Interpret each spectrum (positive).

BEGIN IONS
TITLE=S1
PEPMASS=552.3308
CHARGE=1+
184.0760 100 C12H10NO+
104.1124 19
464.2445 15 C21H39NO8P+
125.0048 5
185.0768 4
312.1231 3
258.1107 3
465.2409 2
518.3223 2
143.0737 2
END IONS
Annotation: Likely formula C26H50NO9P ([M+H]+, ion C26H51NO9P+). Confidence 0.95. RT 5.0 min.

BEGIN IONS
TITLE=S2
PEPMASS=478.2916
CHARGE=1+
337.2726 100
338.2754 15
306.2807 14 C20H36NO+
95.0902 10
198.0524 10 C5H13NO5P+
161.1327 9 C12H17+
307.2837 8
109.1066 7
207.1774 7
264.2381 6
175.1491 6 C13H19+
155.0130 6
202.1088 6 C9H16NO4+
339.2796 6
275.1111 5
105.0750 5
123.0862 5
257.1879 5
END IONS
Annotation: lysophosphatidylethanolamine; LPE 18:2; C23H44NO7P; [M+H]+. RT 5.8 min.

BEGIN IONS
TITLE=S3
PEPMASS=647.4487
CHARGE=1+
247.1313 100 C13H20NaO3+
206.1288 27
335.2180 25
248.1348 15
317.2079 11
318.2151 5
336.2226 5
135.0819 5 C9H11O+
219.1356 5 C12H20NaO2+
205.1191 3
207.1335 3
235.1329 3
207.1007 3
END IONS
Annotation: Ion formula C36H64NaO8+; adduct and structure open. Confidence 0.93. RT 6.1 min.

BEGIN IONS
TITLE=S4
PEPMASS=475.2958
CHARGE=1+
251.0474 100 C12H12O4P+
307.1095 96 C16H20O4P+
363.1718 67 C20H28O4P+
308.1136 15
252.0513 15
364.1740 11
419.2351 5 C24H36O4P+
147.1212 4
END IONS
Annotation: Likely formula C28H43O4P ([M+H]+, ion C28H44O4P+). Confidence 0.90. RT 7.0 min.
Structure candidates for C28H43O4P [M+H]+, most likely first: bis(2,4-ditert-butylphenyl) hydrogen phosphate, CC(C)(C)c1ccc(OP(=O)(O)Oc2ccc(C(C)(C)C)cc2C(C)(C)C)c(C(C)(C)C)c1 30% | bis(2,6-ditert-butylphenyl) hydrogen phosphate, CC(C)(C)c1cccc(C(C)(C)C)c1OP(=O)(O)Oc1c(C(C)(C)C)cccc1C(C)(C)C 7% | CC(C)(C)CC(C)(C)c1ccc(OP(=O)(O)Oc2ccc(C(C)(C)CC(C)(C)C)cc2)cc1 4% | bis(3,5-ditert-butylphenyl) hydrogen phosphate, CC(C)(C)c1cc(OP(=O)(O)Oc2cc(C(C)(C)C)cc(C(C)(C)C)c2)cc(C(C)(C)C)c1 3% | something else 56%

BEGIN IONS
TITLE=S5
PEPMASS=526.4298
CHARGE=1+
133.0898 100
327.1994 64
177.1144 30
524.5753 18
283.1750 18 C12H27O7+
221.1425 12 C13H19NO2+•
239.1511 12 C10H23O6+
195.1221 9
178.1246 9 C11H16NO+
328.2019 6
216.1358 5
323.2081 5
265.1899 4
140.1506 4
506.5577 4
509.5823 4
131.0745 4
442.2699 4
END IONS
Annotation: Ion formula C27H60NO8+; adduct and structure open. Likely class: Organooxygen compounds. Confidence 0.98. RT 7.0 min.

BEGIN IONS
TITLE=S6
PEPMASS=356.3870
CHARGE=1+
338.3780 100 C23H48N+
296.3331 29 C20H42N+
339.3826 29
356.3863 22
354.4097 17
100.1169 6
313.2019 5
297.3333 4
99.0687 3
336.3603 3
133.0678 3
161.1095 3
340.3878 2
144.0936 2
197.1820 2
100.0988 2
END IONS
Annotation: Likely formula C23H49NO ([M+H]+, ion C23H50NO+). Confidence 0.91. RT 7.2 min.

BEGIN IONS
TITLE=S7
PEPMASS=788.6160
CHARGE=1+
184.0748 100 C5H15NO4P+
169.1252 16
151.1163 13
127.1151 13
109.1067 12
187.1347 9 C10H19O3+
133.1035 7
185.0779 6
107.0911 5
123.1203 3
605.5426 3
105.0757 3
229.1479 2
788.6068 2
END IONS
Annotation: PC 36:1, C44H86NO8P, [M+H]+; phosphatidylcholine by its class-specific fragments. Only the total of carbons and double bonds is known. RT 7.2 min.

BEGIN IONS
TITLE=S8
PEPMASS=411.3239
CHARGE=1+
191.1083 100 C12H15O2+
173.0982 92 C12H13O+
175.1138 21 C12H15O+
174.1021 12
393.3137 10
192.1106 9
213.1249 8
145.1032 7 C11H13+
147.0844 6
215.1423 6
231.1398 5 C15H19O2+
176.1217 5
227.1460 5 C16H19O+
187.1127 4 C13H15O+
149.0986 4
411.3266 4 C28H43O2+ precursor
201.1272 3
199.1085 3
END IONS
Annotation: Ion formula C28H43O2+; adduct and structure open. Confidence 1.00. RT 7.7 min.

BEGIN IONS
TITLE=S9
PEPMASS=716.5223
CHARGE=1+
575.5041 100 C37H67O4+
576.5031 48 C36H66NO4+
577.5107 14
306.2784 13
263.2361 12
184.0755 11
123.1226 10
109.1052 8
95.0913 7
239.2362 6
447.2855 6
161.1332 6 C12H17+
313.2694 6
163.1408 6
282.2838 5
107.0915 5
475.3809 5 C30H51O4+
337.2721 5
END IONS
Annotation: Ion formula C39H75NO8P+; adduct and structure open. Likely class: Glycerophospholipids. Confidence 0.99. RT 8.3 min.

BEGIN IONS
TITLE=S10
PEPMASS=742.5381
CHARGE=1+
601.5188 100 C39H69O4+
602.5210 36
603.5333 18
265.2532 12 C18H33O+
263.2358 10
149.1354 7
184.0756 7
135.1208 7
121.1060 6
339.2881 6
685.4672 5
308.2921 5
337.2712 5
95.0923 4
247.2470 4
123.1230 4
266.2559 4
109.1070 4
END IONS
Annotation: Ion formula C41H77NO8P+; adduct and structure open. Confidence 0.99. RT 8.5 min.

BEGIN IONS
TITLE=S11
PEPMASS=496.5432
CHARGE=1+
300.3258 100 C19H42NO+
494.5651 27
301.3277 18
496.5426 6 C33H70NO+ precursor
282.3106 5
284.3344 3
268.2926 3
300.2686 2
328.3560 2
296.3203 2
100.0807 2
END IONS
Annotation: Ion formula C33H70NO+; adduct and structure open. Confidence 1.00. RT 11.6 min.

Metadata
MS platform: impact
Run type: blank
Data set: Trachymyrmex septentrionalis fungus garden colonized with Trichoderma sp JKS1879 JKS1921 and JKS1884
Keywords: Fungus garden, Trichoderma
Accession: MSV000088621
